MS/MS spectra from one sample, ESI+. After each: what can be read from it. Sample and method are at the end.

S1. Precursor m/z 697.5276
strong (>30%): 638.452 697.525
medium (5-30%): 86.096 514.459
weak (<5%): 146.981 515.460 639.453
[M+Na]+ of SM 32:1;O2, C37H75N2O6P. (p = 0.92).
Annotated peaks: 86.096: C5H12N+; 146.981: C2H5NaO4P+; 638.452: C34H66NNaO6P+ loss of C3H9N; 697.525: precursor

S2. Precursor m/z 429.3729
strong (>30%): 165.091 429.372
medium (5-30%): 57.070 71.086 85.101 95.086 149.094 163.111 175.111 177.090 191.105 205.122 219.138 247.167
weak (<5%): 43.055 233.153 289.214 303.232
Ion formula C29H49O2+; adduct and structure open. (p = 0.99).
Annotated peaks: 43.055: C3H7+; 57.070: C4H9+; 71.086: C5H11+; 85.101: C6H13+; 95.086: C7H11+; 163.111: C11H15O+; 165.091: C10H13O2+; 175.111: C12H15O+; 177.090: C11H13O2+; 191.105: C12H15O2+; 205.122: C13H17O2+; 219.138: C14H19O2+; 233.153: C15H21O2+; 289.214: C19H29O2+; 429.372: precursor

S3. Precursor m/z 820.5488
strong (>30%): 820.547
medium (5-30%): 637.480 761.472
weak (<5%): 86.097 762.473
C44H80NNaO9P+; most likely C44H80NO9P as [M+Na]+. No structure assigned. (p = 0.94).
Annotated peaks: 86.097: C5H12N+; 761.472: C41H71NaO9P+ loss of C3H9N; 820.547: precursor

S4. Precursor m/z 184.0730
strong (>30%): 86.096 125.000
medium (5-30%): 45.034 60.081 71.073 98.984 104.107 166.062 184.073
Ion formula C5H15NO4P+; adduct and structure open. (p = 1.00).
Annotated peaks: 45.034: C2H5O+; 60.081: C3H10N+; 86.096: C5H12N+ loss of H3PO4; 98.984: H4O4P+ loss of C5H11N; 104.107: C5H14NO+ loss of HPO3; 125.000: C2H6O4P+ loss of C3H9N; 166.062: C5H13NO3P+ loss of H2O; 184.073: precursor

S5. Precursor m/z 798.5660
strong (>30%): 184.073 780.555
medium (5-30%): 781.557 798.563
[M+H]+ of PC 36:4;O, C44H80NO9P. (p = 0.92).
Annotated peaks: 184.073: C5H15NO4P+; 780.555: C44H79NO8P+ loss of H2O; 798.563: precursor

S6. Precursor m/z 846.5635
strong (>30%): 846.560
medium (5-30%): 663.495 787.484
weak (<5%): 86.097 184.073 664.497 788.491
[M+Na]+ of PC 38:5;O, C46H82NO9P. (p = 0.96).
Annotated peaks: 86.097: C5H12N+; 787.484: C43H73NaO9P+ loss of C3H9N; 846.560: precursor

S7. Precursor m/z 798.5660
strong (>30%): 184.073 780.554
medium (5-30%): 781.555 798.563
[M+H]+ of PC 36:4;O, C44H80NO9P. (p = 0.93).
Annotated peaks: 184.073: C5H15NO4P+; 780.554: C44H79NO8P+ loss of H2O; 798.563: precursor

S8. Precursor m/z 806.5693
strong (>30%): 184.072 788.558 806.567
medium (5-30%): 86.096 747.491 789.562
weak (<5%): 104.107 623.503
[M+H]+ of PC 38:6, C46H80NO8P. (p = 0.94).
Annotated peaks: 86.096: C5H12N+; 184.072: C5H15NO4P+; 747.491: C43H72O8P+ loss of C3H9N; 788.558: C46H79NO7P+ loss of H2O; 806.567: precursor

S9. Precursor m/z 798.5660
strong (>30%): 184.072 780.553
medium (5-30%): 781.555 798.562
[M+H]+ of PC 36:4;O, C44H80NO9P. (p = 0.93).
Annotated peaks: 184.072: C5H15NO4P+; 780.553: C44H79NO8P+ loss of H2O; 798.562: precursor

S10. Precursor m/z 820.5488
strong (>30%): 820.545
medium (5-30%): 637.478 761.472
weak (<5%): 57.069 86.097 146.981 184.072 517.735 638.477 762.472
C44H80NNaO9P+; most likely C44H80NO9P as [M+Na]+. No structure assigned. (p = 0.94).
Annotated peaks: 86.097: C5H12N+; 761.472: C41H71NaO9P+ loss of C3H9N; 820.545: precursor

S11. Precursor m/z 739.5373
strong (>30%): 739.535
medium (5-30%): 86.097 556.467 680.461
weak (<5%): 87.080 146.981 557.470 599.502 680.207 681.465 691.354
[M+Na]+ of SM 34:2;O3, C39H77N2O7P. (p = 0.92).
Annotated peaks: 86.097: C5H12N+; 146.981: C2H5NaO4P+; 556.467: C34H63NNaO3+; 680.461: C36H68NNaO7P+ loss of C3H9N; 739.535: precursor

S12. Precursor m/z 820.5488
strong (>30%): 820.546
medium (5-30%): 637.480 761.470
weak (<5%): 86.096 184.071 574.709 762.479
C44H80NNaO9P+; most likely C44H80NO9P as [M+Na]+. No structure assigned. Likely class: Glycerophospholipids. (p = 0.94).
Annotated peaks: 86.096: C5H12N+; 761.470: C41H71NaO9P+ loss of C3H9N; 820.546: precursor

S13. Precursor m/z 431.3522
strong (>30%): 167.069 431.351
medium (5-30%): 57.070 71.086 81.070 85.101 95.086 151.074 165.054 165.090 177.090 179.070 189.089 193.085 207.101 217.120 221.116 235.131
Ion formula C28H47O3+; adduct and structure open. (p = 0.99).
Annotated peaks: 57.070: C4H9+; 71.086: C5H11+; 81.070: C6H9+; 85.101: C6H13+; 95.086: C7H11+; 151.074: C9H11O2+; 165.054: C9H9O3+; 165.090: C10H13O2+; 167.069: C9H11O3+; 177.090: C11H13O2+; 179.070: C10H11O3+; 193.085: C11H13O3+; 207.101: C12H15O3+; 221.116: C13H17O3+; 431.351: precursor

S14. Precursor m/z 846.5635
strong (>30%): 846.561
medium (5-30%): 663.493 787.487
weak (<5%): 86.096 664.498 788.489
[M+Na]+ of PC 38:5;O, C46H82NO9P. (p = 0.96).
Annotated peaks: 86.096: C5H12N+; 787.487: C43H73NaO9P+ loss of C3H9N; 846.561: precursor

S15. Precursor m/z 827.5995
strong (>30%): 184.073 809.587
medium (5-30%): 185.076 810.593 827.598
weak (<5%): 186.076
No annotation.

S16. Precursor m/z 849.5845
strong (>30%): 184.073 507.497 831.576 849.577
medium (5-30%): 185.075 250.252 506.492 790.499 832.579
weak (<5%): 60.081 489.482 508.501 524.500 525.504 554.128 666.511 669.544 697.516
Unassigned.

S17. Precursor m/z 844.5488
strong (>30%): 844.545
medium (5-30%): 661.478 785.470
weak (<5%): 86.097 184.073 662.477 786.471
[M+Na]+ of PC 38:6;O, C46H80NO9P. (p = 0.94).
Annotated peaks: 86.097: C5H12N+; 785.470: C43H71NaO9P+ loss of C3H9N; 844.545: precursor

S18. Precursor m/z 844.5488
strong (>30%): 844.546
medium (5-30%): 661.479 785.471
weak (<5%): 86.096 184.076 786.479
[M+Na]+ of PC 38:6;O, C46H80NO9P. (p = 0.94).
Annotated peaks: 86.096: C5H12N+; 785.471: C43H71NaO9P+ loss of C3H9N; 786.479: C43H72NaO9P+•; 844.546: precursor

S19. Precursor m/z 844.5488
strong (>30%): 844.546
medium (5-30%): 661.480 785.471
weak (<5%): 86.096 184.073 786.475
[M+Na]+ of PC 38:6;O, C46H80NO9P. (p = 0.94).
Annotated peaks: 86.096: C5H12N+; 785.471: C43H71NaO9P+ loss of C3H9N; 844.546: precursor

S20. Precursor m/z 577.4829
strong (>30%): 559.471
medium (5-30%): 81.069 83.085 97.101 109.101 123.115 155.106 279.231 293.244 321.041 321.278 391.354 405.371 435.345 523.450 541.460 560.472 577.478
Best ion formula, uncertain: C36H65O5+. (p = 0.63).
Annotated peaks: 81.069: C6H9+; 83.085: C6H11+; 97.101: C7H13+; 109.101: C8H13+; 155.106: C9H15O2+; 279.231: C18H31O2+; 321.278: C21H37O2+; 405.371: C27H49O2+; 435.345: C27H47O4+; 523.450: C36H59O2+ loss of 3 H2O; 541.460: C36H61O3+ loss of 2 H2O; 559.471: C36H63O4+ loss of H2O; 577.478: precursor

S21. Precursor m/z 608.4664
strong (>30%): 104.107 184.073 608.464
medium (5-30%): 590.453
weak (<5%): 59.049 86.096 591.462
Level 3: LPC 24:0 | C32H66NO7P | [M+H]+. The spectrum gives chain length, not branching or attachment site.
Annotated peaks: 86.096: C5H12N+; 104.107: C5H14NO+; 184.073: C5H15NO4P+; 590.453: C32H65NO6P+ loss of H2O; 608.464: precursor

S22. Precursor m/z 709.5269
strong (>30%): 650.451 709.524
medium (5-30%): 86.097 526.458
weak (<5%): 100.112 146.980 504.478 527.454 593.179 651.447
[M+Na]+ of SM 33:2;O2, C38H75N2O6P. (p = 0.98).
Annotated peaks: 86.097: C5H12N+; 504.478: C33H62NO2+; 526.458: C33H61NNaO2+; 650.451: C35H66NNaO6P+ loss of C3H9N; 651.447: C34H65N2NaO6P+ loss of C4H10; 709.524: precursor

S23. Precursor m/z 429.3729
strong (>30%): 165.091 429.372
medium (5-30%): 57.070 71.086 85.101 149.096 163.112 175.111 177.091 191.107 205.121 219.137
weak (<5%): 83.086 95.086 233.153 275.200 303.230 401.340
Ion formula C29H49O2+; adduct and structure open. (p = 0.99).
Annotated peaks: 57.070: C4H9+; 71.086: C5H11+; 83.086: C6H11+; 85.101: C6H13+; 95.086: C7H11+; 149.096: C10H13O+; 163.112: C11H15O+; 165.091: C10H13O2+; 175.111: C12H15O+; 177.091: C11H13O2+; 191.107: C12H15O2+; 205.121: C13H17O2+; 219.137: C14H19O2+; 233.153: C15H21O2+; 303.230: C20H31O2+; 429.372: precursor

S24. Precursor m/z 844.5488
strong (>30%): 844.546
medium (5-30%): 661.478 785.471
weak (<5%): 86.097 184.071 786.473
[M+Na]+ of PC 38:6;O, C46H80NO9P. (p = 0.94).
Annotated peaks: 86.097: C5H12N+; 785.471: C43H71NaO9P+ loss of C3H9N; 844.546: precursor

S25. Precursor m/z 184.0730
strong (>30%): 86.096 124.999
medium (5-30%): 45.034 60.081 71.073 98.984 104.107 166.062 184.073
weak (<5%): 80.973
Ion formula C5H15NO4P+; adduct and structure open. (p = 1.00).
Annotated peaks: 45.034: C2H5O+; 60.081: C3H10N+; 86.096: C5H12N+ loss of H3PO4; 98.984: H4O4P+ loss of C5H11N; 104.107: C5H14NO+ loss of HPO3; 124.999: C2H6O4P+ loss of C3H9N; 166.062: C5H13NO3P+ loss of H2O; 184.073: precursor

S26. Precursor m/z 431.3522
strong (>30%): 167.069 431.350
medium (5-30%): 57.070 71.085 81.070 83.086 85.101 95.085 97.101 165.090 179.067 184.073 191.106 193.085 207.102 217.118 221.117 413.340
Ion formula C28H47O3+; adduct and structure open. (p = 0.99).
Annotated peaks: 57.070: C4H9+; 71.085: C5H11+; 81.070: C6H9+; 83.086: C6H11+; 85.101: C6H13+; 95.085: C7H11+; 97.101: C7H13+; 165.090: C10H13O2+; 167.069: C9H11O3+; 191.106: C12H15O2+; 193.085: C11H13O3+; 221.117: C13H17O3+; 413.340: C28H45O2+ loss of H2O; 431.350: precursor

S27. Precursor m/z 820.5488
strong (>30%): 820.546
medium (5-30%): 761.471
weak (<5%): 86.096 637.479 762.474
C44H80NNaO9P+; most likely C44H80NO9P as [M+Na]+. No structure assigned. (p = 0.94).
Annotated peaks: 86.096: C5H12N+; 761.471: C41H71NaO9P+ loss of C3H9N; 820.546: precursor

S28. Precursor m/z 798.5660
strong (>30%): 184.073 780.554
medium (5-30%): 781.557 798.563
[M+H]+ of PC 36:4;O, C44H80NO9P. (p = 0.92).
Annotated peaks: 184.073: C5H15NO4P+; 780.554: C44H79NO8P+ loss of H2O; 798.563: precursor

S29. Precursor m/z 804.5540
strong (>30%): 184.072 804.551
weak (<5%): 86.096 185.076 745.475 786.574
[M+H]+ of PC 38:7, C46H78NO8P. (p = 0.99).
Annotated peaks: 184.072: C5H15NO4P+; 804.551: precursor

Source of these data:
Organism: Homo sapiens
Acquired on: 6545 Q-TOF LC/MS
Study: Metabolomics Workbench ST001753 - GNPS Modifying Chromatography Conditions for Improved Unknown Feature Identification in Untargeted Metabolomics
Keywords: GNPS
